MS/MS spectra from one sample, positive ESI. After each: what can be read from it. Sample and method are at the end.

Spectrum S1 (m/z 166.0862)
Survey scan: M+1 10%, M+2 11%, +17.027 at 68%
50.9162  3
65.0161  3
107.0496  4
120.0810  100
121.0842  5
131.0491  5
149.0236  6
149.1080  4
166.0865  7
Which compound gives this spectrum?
Ion formula C9H12NO2+; adduct and structure open. Likely class: Carboxylic acids and derivatives. May be an in-source fragment. It comes off at 13.1 min. Collision energy 35.
Annotated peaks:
  166.0865 precursor
  131.0491 C9H7O+ (loss of H2O + NH3)
  120.0810 C8H10N+ (loss of CH2O2)

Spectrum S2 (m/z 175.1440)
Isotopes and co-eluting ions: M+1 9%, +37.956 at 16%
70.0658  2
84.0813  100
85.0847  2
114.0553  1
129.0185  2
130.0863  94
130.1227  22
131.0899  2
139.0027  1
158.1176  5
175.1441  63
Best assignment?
Level 3: related to the [M+H]+ ion of N-Methyllysine, CNCCCCC(N)C(=O)O, with +CH2 (+14.0157 Da). (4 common, 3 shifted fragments) Formula C8H18N2O2, [M+H]+. Suggests one more CH2 (methylated form or homolog). It comes off at 13.1 min. Collision energy 35.
Annotated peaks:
  175.1441 precursor
  158.1176 C8H16NO2+ (loss of NH3)
  130.1227 C7H16NO+ (loss of CH3NO)
  130.0863 C6H12NO2+ (loss of C2H7N)
  84.0813 C5H10N+ (loss of C3H9NO2)
  70.0658 C4H8N+

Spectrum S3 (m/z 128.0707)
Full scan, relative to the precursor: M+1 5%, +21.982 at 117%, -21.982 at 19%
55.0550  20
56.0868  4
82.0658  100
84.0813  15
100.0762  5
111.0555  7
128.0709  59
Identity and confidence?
Ion formula C6H10NO2+; adduct and structure open. It comes off at 13.1 min. Collision energy 35.
Annotated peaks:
  128.0709 precursor
  100.0762 C5H10NO+ (loss of CO)
  84.0813 C5H10N+ (loss of CO2)
  82.0658 C5H8N+ (loss of CH2O2)
  55.0550 C4H7+ (loss of C2H3NO2)
Possible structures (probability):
  O=C(O)C1=NCCCC1 as [M+H]+ (0.16)
  Isoguvacine, O=C(O)C1=CCNCC1 as [M+H]+ (0.07)
  O=C(O)C1CCC(O)CN1 as [M+H-H2O]+ (0.04)
  4-Methylene-proline, C=C1CNC(C(=O)O)C1 as [M+H]+ (0.04)
  other (0.69)

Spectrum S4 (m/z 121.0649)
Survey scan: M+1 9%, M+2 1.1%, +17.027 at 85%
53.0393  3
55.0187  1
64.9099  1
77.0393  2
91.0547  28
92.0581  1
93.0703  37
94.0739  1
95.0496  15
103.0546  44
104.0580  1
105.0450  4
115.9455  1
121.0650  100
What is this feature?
Ion formula C8H9O+; adduct and structure open. It comes off at 13.0 min. Collision energy 35.
Annotated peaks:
  121.0650 precursor
  103.0546 C8H7+ (loss of H2O)
  95.0496 C6H7O+ (loss of C2H2)
  93.0703 C7H9+ (loss of CO)
  91.0547 C7H7+ (loss of CH2O)
  53.0393 C4H5+ (loss of C4H4O)

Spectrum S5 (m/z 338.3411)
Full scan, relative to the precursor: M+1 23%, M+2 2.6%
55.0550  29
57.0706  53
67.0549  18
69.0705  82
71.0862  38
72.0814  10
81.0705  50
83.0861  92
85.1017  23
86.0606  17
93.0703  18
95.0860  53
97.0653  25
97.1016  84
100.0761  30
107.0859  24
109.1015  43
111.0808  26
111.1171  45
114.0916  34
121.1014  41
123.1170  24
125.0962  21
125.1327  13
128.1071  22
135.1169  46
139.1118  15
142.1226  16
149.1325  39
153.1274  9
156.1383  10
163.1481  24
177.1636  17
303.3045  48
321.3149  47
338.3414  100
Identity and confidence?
Ion formula C22H44NO+; adduct and structure open. Likely class: Fatty Acyls. It comes off at 13.1 min. Collision energy 35.
Annotated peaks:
  338.3414 precursor
  303.3045 C22H39+ (loss of H2O + NH3)
  177.1636 C13H21+
  163.1481 C12H19+
  156.1383 C9H18NO+
  153.1274 C10H17O+
  149.1325 C11H17+
  142.1226 C8H16NO+
  139.1118 C9H15O+
  135.1169 C10H15+
  128.1071 C7H14NO+
  125.1327 C9H17+
  125.0962 C8H13O+
  123.1170 C9H15+
  121.1014 C9H13+
  114.0916 C6H12NO+
  111.1171 C8H15+
  111.0808 C7H11O+
  109.1015 C8H13+
  107.0859 C8H11+
  100.0761 C5H10NO+
  97.1016 C7H13+
  97.0653 C6H9O+
  95.0860 C7H11+
  93.0703 C7H9+
  86.0606 C4H8NO+
  85.1017 C6H13+
  83.0861 C6H11+
  81.0705 C6H9+
  72.0814 C4H10N+
  71.0862 C5H11+
  69.0705 C5H9+
  67.0549 C5H7+
  57.0706 C4H9+
  55.0550 C4H7+

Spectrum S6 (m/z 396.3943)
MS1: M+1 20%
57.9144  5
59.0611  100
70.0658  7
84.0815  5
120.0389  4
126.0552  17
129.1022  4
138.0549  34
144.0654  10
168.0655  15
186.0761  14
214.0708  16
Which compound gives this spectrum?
Ion formula C24H50N3O+; adduct and structure open. This ion alone may not settle the call. It comes off at 13.0 min. Collision energy 35.
Annotated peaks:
  129.1022 C6H13N2O+
  84.0815 C5H10N+
  70.0658 C4H8N+
  59.0611 C2H7N2+

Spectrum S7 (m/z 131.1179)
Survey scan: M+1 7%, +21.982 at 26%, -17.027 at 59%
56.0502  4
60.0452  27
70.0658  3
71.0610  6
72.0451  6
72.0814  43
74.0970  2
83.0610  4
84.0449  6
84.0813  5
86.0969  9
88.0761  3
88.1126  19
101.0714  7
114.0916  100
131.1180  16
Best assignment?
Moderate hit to N-acetylputrescine, C(N)CCCNC(C)=O; C6H14N2O as [M+H]+. The formula is firmer than the structure. Belongs to Organic acids and derivatives > Carboximidic acids and derivatives. It comes off at 13.2 min. Collision energy 35.
Annotated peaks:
  131.1180 precursor
  114.0916 C6H12NO+ (loss of NH3)
  86.0969 C5H12N+ (loss of CH3NO)
  84.0813 C5H10N+ (loss of CH5NO)
  72.0814 C4H10N+ (loss of C2H5NO)
  72.0451 C3H6NO+ (loss of C3H9N)
  60.0452 C2H6NO+ (loss of C4H9N)

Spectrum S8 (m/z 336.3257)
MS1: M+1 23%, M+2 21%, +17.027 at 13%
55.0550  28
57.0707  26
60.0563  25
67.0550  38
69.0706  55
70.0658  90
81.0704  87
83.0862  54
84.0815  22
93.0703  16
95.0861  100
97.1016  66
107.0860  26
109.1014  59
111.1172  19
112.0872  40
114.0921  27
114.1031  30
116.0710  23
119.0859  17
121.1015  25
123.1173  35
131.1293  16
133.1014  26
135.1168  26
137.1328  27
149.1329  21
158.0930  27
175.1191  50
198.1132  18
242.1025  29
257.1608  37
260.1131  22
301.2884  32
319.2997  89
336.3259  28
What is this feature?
Ion formula C22H42NO+; adduct and structure open. It comes off at 13.1 min. Collision energy 35.
Annotated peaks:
  336.3259 precursor
  319.2997 C22H39O+ (loss of NH3)
  149.1329 C11H17+
  137.1328 C10H17+
  135.1168 C10H15+
  133.1014 C10H13+
  123.1173 C9H15+
  121.1015 C9H13+
  119.0859 C9H11+
  114.0921 C6H12NO+
  111.1172 C8H15+
  109.1014 C8H13+
  107.0860 C8H11+
  97.1016 C7H13+
  95.0861 C7H11+
  93.0703 C7H9+
  84.0815 C5H10N+
  83.0862 C6H11+
  81.0704 C6H9+
  70.0658 C4H8N+
  69.0706 C5H9+
  67.0550 C5H7+
  57.0707 C4H9+
  55.0550 C4H7+

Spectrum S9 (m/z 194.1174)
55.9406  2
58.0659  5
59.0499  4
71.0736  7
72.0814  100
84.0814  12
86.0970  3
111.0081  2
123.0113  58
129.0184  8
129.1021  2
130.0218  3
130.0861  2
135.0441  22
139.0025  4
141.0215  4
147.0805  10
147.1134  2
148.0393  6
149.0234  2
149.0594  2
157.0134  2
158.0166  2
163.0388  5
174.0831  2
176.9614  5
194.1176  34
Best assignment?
Ion formula C11H16NO2+; adduct and structure open. It comes off at 13.1 min. Collision energy 35.
Annotated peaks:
  194.1176 precursor
  147.0805 C10H11O+ (loss of CH5NO)
  135.0441 C8H7O2+ (loss of C3H9N)
  84.0814 C5H10N+
  72.0814 C4H10N+
  59.0499 C3H7O+
  58.0659 C3H8N+

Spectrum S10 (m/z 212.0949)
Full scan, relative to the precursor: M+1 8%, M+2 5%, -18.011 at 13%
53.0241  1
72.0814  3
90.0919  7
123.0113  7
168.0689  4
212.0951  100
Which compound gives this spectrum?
Ion formula C7H18NO4S+; adduct and structure open. Likely class: Organic sulfonic acids and derivatives. It comes off at 13.1 min. Collision energy 35.
Annotated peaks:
  212.0951 precursor
  168.0689 C5H14NO3S+ (loss of C2H4O)
  123.0113 C3H7O3S+ (loss of C4H11NO)
  90.0919 C4H12NO+
  72.0814 C4H10N+

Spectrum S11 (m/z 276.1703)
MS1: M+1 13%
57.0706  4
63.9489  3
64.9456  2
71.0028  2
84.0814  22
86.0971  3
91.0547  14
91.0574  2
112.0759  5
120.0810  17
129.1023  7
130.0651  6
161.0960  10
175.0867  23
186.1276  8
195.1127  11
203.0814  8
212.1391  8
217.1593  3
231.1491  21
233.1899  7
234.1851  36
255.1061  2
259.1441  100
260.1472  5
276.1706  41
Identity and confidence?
Ion formula C15H22N3O2+; adduct and structure open. Likely class: Carboxylic acids and derivatives. It comes off at 13.1 min. Collision energy 35.
Annotated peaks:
  276.1706 precursor
  259.1441 C15H19N2O2+ (loss of NH3)
  231.1491 C14H19N2O+ (loss of CH3NO)
  212.1391 C10H18N3O2+ (loss of C5H4)
  203.0814 C11H11N2O2+ (loss of C4H11N)
  195.1127 C10H15N2O2+ (loss of C5H7N)
  186.1276 C13H16N+ (loss of C2H6N2O2)
  175.0867 C10H11N2O+
  161.0960 C11H13O+
  130.0651 C9H8N+
  129.1023 C6H13N2O+
  120.0810 C8H10N+
  112.0759 C6H10NO+
  91.0547 C7H7+
  84.0814 C5H10N+
  57.0706 C4H9+

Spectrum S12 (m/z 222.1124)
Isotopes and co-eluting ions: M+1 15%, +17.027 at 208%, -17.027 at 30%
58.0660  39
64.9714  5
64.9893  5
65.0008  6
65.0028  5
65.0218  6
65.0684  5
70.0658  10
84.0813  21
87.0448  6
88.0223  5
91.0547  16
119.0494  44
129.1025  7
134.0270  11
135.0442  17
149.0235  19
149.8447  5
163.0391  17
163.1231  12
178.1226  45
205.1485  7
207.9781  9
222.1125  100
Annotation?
Ion formula C12H16NO3+; adduct and structure open. It comes off at 13.1 min. Collision energy 35.
Annotated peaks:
  222.1125 precursor
  178.1226 C11H16NO+ (loss of CO2)
  163.0391 C9H7O3+ (loss of C3H9N)
  149.0235 C8H5O3+ (loss of C4H11N)
  135.0442 C8H7O2+ (loss of C4H9NO)
  119.0494 C8H7O+
  91.0547 C7H7+
  87.0448 C4H7O2+
  84.0813 C5H10N+
  70.0658 C4H8N+
  65.0028 C4HO+
  58.0660 C3H8N+

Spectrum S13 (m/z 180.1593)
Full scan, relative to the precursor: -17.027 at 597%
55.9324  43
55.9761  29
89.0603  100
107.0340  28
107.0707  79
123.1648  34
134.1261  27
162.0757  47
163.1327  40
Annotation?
Ion formula C8H22NO3+; adduct and structure open. It comes off at 13.1 min. Collision energy 35.
Annotated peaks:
  163.1327 C8H19O3+ (loss of NH3)
  107.0707 C4H11O3+ (loss of C4H11N)
  89.0603 C4H9O2+ (loss of C4H13NO)

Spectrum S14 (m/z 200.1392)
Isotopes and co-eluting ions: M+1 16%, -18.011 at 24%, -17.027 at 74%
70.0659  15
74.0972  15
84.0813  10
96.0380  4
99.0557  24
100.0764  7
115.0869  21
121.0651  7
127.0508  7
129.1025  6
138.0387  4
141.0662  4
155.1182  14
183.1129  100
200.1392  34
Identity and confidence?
Ion formula C9H18N3O2+; adduct and structure open. It comes off at 13.1 min. Collision energy 35.
Annotated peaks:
  200.1392 precursor
  183.1129 C9H15N2O2+ (loss of NH3)
  155.1182 C8H15N2O+ (loss of CH3NO)
  141.0662 C6H9N2O2+ (loss of C3H9N)
  129.1025 C6H13N2O+ (loss of C3H5NO)
  127.0508 C5H7N2O2+ (loss of C4H11N)
  121.0651 C8H9O+ (loss of CH9N3O)
  115.0869 C5H11N2O+ (loss of C4H7NO)
  100.0764 C5H10NO+
  99.0557 C4H7N2O+
  84.0813 C5H10N+
  74.0972 C4H12N+
  70.0659 C4H8N+
Possible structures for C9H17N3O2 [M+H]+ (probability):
  3-(4-aminobutyl)-6-methylpiperazine-2,5-dione, CC1NC(=O)C(CCCCN)NC1=O (0.42)
  other (0.58)

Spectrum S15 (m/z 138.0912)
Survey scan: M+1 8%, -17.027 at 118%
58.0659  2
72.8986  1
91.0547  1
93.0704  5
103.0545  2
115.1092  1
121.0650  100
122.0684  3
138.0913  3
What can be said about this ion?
Ion formula C8H12NO+; adduct and structure open. Likely class: Benzene and substituted derivatives. It comes off at 13.1 min. Collision energy 35.
Annotated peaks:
  138.0913 precursor
  121.0650 C8H9O+ (loss of NH3)
  93.0704 C7H9+ (loss of CH3NO)

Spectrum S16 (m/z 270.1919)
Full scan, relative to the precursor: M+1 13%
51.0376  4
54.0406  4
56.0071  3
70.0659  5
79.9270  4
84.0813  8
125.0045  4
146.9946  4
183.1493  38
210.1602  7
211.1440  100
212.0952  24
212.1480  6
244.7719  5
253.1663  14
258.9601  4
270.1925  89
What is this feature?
C12H24N5O2+; most likely C12H23N5O2 as [M+H]+. No structure assigned. Likely class: Carboxylic acids and derivatives. It comes off at 13.1 min. Collision energy 35.
Annotated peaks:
  270.1925 precursor
  253.1663 C12H21N4O2+ (loss of NH3)
  211.1440 C11H19N2O2+ (loss of CH5N3)
  210.1602 C11H20N3O+ (loss of CH4N2O)
  183.1493 C10H19N2O+ (loss of C2H5N3O)
  84.0813 C5H10N+
  70.0659 C4H8N+
Possible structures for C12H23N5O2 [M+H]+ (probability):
  cyclo(L-Leu-Arg), CC(C)CC1NC(=O)C(CCCNC(=N)N)NC1=O (0.21)
  CCC(C)C1NC(=O)C(CCCNC(=N)N)NC1=O (in silico) (0.04)
  other (0.75)

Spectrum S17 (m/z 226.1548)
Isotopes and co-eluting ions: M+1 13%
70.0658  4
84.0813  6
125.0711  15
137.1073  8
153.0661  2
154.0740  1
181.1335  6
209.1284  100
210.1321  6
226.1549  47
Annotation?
C11H20N3O2+; most likely C11H19N3O2 as [M+H]+. No structure assigned. Likely class: Carboxylic acids and derivatives. It comes off at 13.1 min. Collision energy 35.
Annotated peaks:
  226.1549 precursor
  209.1284 C11H17N2O2+ (loss of NH3)
  181.1335 C10H17N2O+ (loss of CH3NO)
  137.1073 C8H13N2+ (loss of C3H7NO2)
  125.0711 C6H9N2O+
  84.0813 C5H10N+
  70.0658 C4H8N+
Possible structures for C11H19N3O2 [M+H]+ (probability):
  NCCCCC1NC(=O)C2CCCN2C1=O (0.40)
  other (0.60)

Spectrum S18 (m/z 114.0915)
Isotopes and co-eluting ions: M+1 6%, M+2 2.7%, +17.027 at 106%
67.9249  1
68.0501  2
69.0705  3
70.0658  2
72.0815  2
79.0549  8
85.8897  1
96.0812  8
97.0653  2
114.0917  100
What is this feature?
Ion formula C6H12NO+; adduct and structure open. It comes off at 13.1 min. Collision energy 35.
Annotated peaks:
  114.0917 precursor
  97.0653 C6H9O+ (loss of NH3)
  96.0812 C6H10N+ (loss of H2O)
  79.0549 C6H7+ (loss of H2O + NH3)
  72.0815 C4H10N+ (loss of C2H2O)
  70.0658 C4H8N+ (loss of C2H4O)
  69.0705 C5H9+ (loss of CH3NO)
  68.0501 C4H6N+ (loss of C2H6O)

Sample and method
Species: Bacteroides thetaiotaomicron
MS platform: Thermo Q-Exactive HF
Material: microbial cells
Method: HILIC-HRMS
Treatment: 13C-labelled inulin tracer
Time: 24 h
Strain: ATCC 29148
Project: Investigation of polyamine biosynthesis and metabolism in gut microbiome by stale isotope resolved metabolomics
